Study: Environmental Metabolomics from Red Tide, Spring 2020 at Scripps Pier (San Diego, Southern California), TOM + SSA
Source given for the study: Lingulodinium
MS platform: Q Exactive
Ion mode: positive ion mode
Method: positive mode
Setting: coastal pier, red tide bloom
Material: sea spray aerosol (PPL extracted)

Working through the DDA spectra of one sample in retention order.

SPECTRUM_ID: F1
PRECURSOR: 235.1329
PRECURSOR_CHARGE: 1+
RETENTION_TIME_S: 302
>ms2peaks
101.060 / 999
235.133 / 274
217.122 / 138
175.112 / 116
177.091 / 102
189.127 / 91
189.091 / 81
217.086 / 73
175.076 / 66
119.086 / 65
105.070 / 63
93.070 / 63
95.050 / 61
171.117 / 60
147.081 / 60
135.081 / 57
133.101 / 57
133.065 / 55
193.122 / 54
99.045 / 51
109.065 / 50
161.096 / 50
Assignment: The ion is C14H19O3+. Estimated probability 1.00.
Fragment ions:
- 235.133 C14H19O3+ precursor
- 217.122 C14H17O2+
- 193.122 C12H17O2+
- 189.127 C13H17O+
- 189.091 C12H13O2+
- 177.091 C11H13O2+
- 175.112 C12H15O+
- 175.076 C11H11O2+
- 171.117 C13H15+
- 161.096 C11H13O+
- 147.081 C10H11O+
- 133.065 C9H9O+
- 119.086 C9H11+
- 109.065 C7H9O+
- 105.070 C8H9+
- 101.060 C5H9O2+
- 99.045 C5H7O2+
- 95.050 C6H7O+
- 93.070 C7H9+

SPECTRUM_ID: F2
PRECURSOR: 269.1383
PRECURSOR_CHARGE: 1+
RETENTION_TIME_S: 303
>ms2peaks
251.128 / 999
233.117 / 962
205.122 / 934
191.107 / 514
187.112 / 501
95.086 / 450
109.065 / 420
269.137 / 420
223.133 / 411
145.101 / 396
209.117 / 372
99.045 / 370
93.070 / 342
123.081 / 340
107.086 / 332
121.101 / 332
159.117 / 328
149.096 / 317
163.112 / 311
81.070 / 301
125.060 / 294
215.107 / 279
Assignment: Likely formula C14H20O5 ([M+H]+, ion C14H21O5+). Estimated probability 0.83.
Fragment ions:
- 269.137 C14H21O5+ precursor
- 251.128 C14H19O4+
- 233.117 C14H17O3+
- 223.133 C13H19O3+
- 215.107 C14H15O2+
- 209.117 C12H17O3+
- 205.122 C13H17O2+
- 191.107 C12H15O2+
- 187.112 C13H15O+
- 163.112 C11H15O+
- 159.117 C12H15+
- 145.101 C11H13+
- 125.060 C7H9O2+
- 109.065 C7H9O+
- 107.086 C8H11+
- 99.045 C5H7O2+
- 95.086 C7H11+
- 93.070 C7H9+
- 81.070 C6H9+

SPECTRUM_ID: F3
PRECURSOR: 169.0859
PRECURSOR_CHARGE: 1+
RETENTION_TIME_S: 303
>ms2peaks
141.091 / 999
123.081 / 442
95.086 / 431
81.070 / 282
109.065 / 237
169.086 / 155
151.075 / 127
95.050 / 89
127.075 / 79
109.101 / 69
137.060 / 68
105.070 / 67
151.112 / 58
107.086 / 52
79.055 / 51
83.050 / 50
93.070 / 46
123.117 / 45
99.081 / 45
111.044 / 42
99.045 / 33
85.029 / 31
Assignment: The ion is C9H13O3+. Estimated probability 1.00.
Fragment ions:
- 169.086 C9H13O3+ precursor
- 151.075 C9H11O2+
- 141.091 C8H13O2+
- 137.060 C8H9O2+
- 127.075 C7H11O2+
- 111.044 C6H7O2+
- 109.065 C7H9O+
- 107.086 C8H11+
- 105.070 C8H9+
- 99.081 C6H11O+
- 95.086 C7H11+
- 95.050 C6H7O+
- 93.070 C7H9+
- 83.050 C5H7O+
- 81.070 C6H9+
- 79.055 C6H7+
Candidates, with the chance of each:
- 4,7-dioxononanoic acid, CCC(=O)CCC(=O)CCC(=O)O as [M+H-H2O]+: 0.07
- Epoxyoxophorone, CC1(C)CC(=O)C2OC2(C)C1=O as [M+H]+: 0.04
- not listed: 0.89
